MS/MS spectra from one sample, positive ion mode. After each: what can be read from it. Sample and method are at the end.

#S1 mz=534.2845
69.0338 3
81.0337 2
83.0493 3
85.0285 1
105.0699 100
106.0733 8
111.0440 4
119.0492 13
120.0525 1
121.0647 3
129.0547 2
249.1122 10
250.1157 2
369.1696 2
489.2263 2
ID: Unknown. RT 7.5 min.

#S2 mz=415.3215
57.0704 6 C4H9+
69.0704 5 C5H9+
81.0703 7 C6H9+
90.9765 12
95.0857 8 C7H11+
97.0648 100 C6H9O+
105.0701 6 C8H9+
107.0857 5 C8H11+
109.0649 96 C7H9O+
119.0856 11 C9H11+
123.0810 6 C8H11O+
139.0737 5
175.1481 7 C13H19+
211.7694 5
218.1483 5
253.1938 11
271.2053 48 C19H27O+
347.1950 38
348.1975 5
351.3047 7 C26H39+
369.3147 29 C26H41O+
374.3011 11
415.3200 63 C27H43O3+ (precursor)
ID: C27H43O3+; most likely C27H42O3 as [M+H]+. No structure assigned. Likely class: Steroids and steroid derivatives. (p = 0.97). RT 7.5 min.
Chance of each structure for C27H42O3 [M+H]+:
- 0.16 CC(C)CCCC(C(=O)O)C1CCC2C3CCC4=CC(=O)CCC4(C)C3CCC12C (in silico)
- 0.10 Delta4-dafachronate, CC(CCCC(C)C1CCC2C3CCC4=CC(=O)CCC4(C)C3CCC12C)C(=O)O
- 0.03 CC(CO)CCC1OC2CC3C4CCC5=CC(=O)CCC5(C)C4CCC3(C)C2C1C
- 0.03 CC(CO)CCCC(C)C1C(=O)CC2C3CCC4=CC(=O)CCC4(C)C3CCC21C
- 0.68 none of these

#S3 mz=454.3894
57.0703 1
60.0812 13 C3H10N+
69.0702 1
81.0700 1
83.0860 1
85.0285 100 C4H5O2+
90.9765 2
91.9268 2
95.0854 2
104.1303 1
121.1014 2
143.8182 1
144.1018 2
212.7612 1
255.1568 1
269.1761 1
300.2050 1
376.2494 1
454.3892 52 C27H52NO4+ (precursor)
ID: Composition C27H52NO4+; not identified further. Likely class: Fatty Acyls. (p = 1.00). RT 7.5 min.

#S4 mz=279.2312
55.0548 3
57.0703 4 C4H9+
67.0546 73 C5H7+
69.0703 4
79.0546 7 C6H7+
80.9480 25
81.0701 100 C6H9+
83.0857 7 C6H11+
90.9768 21
93.0699 8 C7H9+
95.0855 86 C7H11+
97.0648 2
97.1013 4
107.0855 11 C8H11+
108.0443 4
109.1012 59 C8H13+
119.0852 3
121.1012 9 C9H13+
123.1169 40 C9H15+
124.0871 14
131.0856 4 C10H11+
133.1019 3
135.1171 7 C10H15+
137.1324 12 C10H17+
145.1012 3
149.0236 18
156.0117 11
165.1279 3
173.1326 8
187.1483 7
195.1387 3
204.0440 26
209.1534 2
219.0564 4
261.2203 3
279.2315 45 C18H31O2+ (precursor)
ID: Composition C18H31O2+; not identified further. Likely class: Fatty Acyls. (p = 1.00). RT 7.5 min.

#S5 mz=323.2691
55.0549 4 C4H7+
57.0703 4 C4H9+
61.0401 100
67.0547 11 C5H7+
69.0704 18 C5H9+
79.0547 2
81.0700 19 C6H9+
83.0857 12 C6H11+
91.9258 2
93.0699 2
95.0857 15 C7H11+
97.0650 4
97.1012 10 C7H13+
105.0696 3
107.0854 4
109.1012 17 C8H13+
121.1011 10 C9H13+
123.1165 7 C9H15+
127.0873 2
133.1015 4 C10H13+
135.1169 4
137.0961 2
142.1230 2
147.1165 4
149.1328 2
161.1319 4
163.1478 3
165.1633 3
175.1478 3
189.1633 3
245.2271 17 C18H29+
262.2516 8
263.2356 20
280.2637 13 C18H34NO+
305.2574 3
323.2691 7 C19H35N2O2+ (precursor)
ID: Formula only (level 4): ion C19H35N2O2+; adduct uncertain. RT 7.5 min.

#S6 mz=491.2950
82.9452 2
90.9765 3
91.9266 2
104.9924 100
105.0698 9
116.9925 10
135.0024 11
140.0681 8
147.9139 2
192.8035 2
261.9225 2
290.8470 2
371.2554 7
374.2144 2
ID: No annotation. RT 7.6 min.

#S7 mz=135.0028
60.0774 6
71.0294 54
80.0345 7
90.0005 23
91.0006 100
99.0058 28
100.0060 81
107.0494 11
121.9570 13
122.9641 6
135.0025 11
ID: No confident match or formula. RT 7.6 min.

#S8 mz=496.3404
86.0967 15 C5H12N+
104.1070 64 C5H14NO+
105.1027 3
125.0003 5 C2H6O4P+
140.0690 5
148.1723 3
184.0735 100 C5H15NO4P+
372.9971 3
496.3384 12 C24H51NO7P+ (precursor)
ID: Fragments are those of a lysophosphatidylcholine. Mass fits LPC 16:0, C24H50NO7P, as [M+H]+. RT 7.6 min.

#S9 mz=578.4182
60.0813 7 C3H10N+
86.0966 21 C5H12N+
90.9767 3
104.1070 79 C5H14NO+
125.0000 8 C2H6O4P+
158.9639 3
184.0735 100 C5H15NO4P+
185.0771 1
560.4086 3
578.4187 10 C30H61NO7P+ (precursor)
ID: LPC 22:1, C30H60NO7P, [M+H]+; lysophosphatidylcholine by its class-specific fragments. RT 7.7 min.

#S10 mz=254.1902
105.0701 2 C8H9+
133.1013 3 C10H13+
162.1279 5 C11H16N+
176.1437 3 C12H18N+
177.1513 11 C12H19N+•
178.1541 1
208.1122 1
210.1280 1 C15H16N+
225.1518 4 C16H19N+•
226.1585 2 C16H20N+
254.1904 100 C18H24N+ (precursor)
ID: Composition C18H24N+; not identified further. Likely class: Benzene and substituted derivatives. (p = 0.98). RT 7.7 min.

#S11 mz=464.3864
57.0703 3 C4H9+
60.0813 17 C3H10N+
86.0966 58 C5H12N+
124.9999 70 C2H6O4P+
127.0387 4
129.9875 5
165.0150 3
184.0733 47 C5H15NO4P+
345.2108 23
464.3868 100 C25H55NO4P+ (precursor)
ID: Composition C25H55NO4P+; not identified further. (p = 1.00). RT 7.7 min.

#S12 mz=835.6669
55.0547 2
56.0500 1
57.0704 3
67.0547 4 C5H7+
69.0703 4
71.0733 8
71.0859 2
79.0544 2
81.0700 5 C6H9+
83.0857 3
85.1012 2
86.0965 100 C5H12N+
87.1000 3
93.0700 4
95.0855 6 C7H11+
97.1012 2
104.1070 2
109.1013 2
121.1013 2
146.9818 95 C2H5NaO4P+
147.9844 1
184.0734 21
264.2685 3
390.3745 2
612.6072 2
651.5936 2
652.6019 50
653.6101 10
776.5936 26 C44H84NNaO6P+
777.5848 3
835.6665 8 C47H93N2NaO6P+ (precursor)
ID: C47H93N2NaO6P+; most likely C47H93N2O6P as [M+Na]+. No structure assigned. Likely class: Sphingolipids. (p = 0.97). RT 7.7 min.
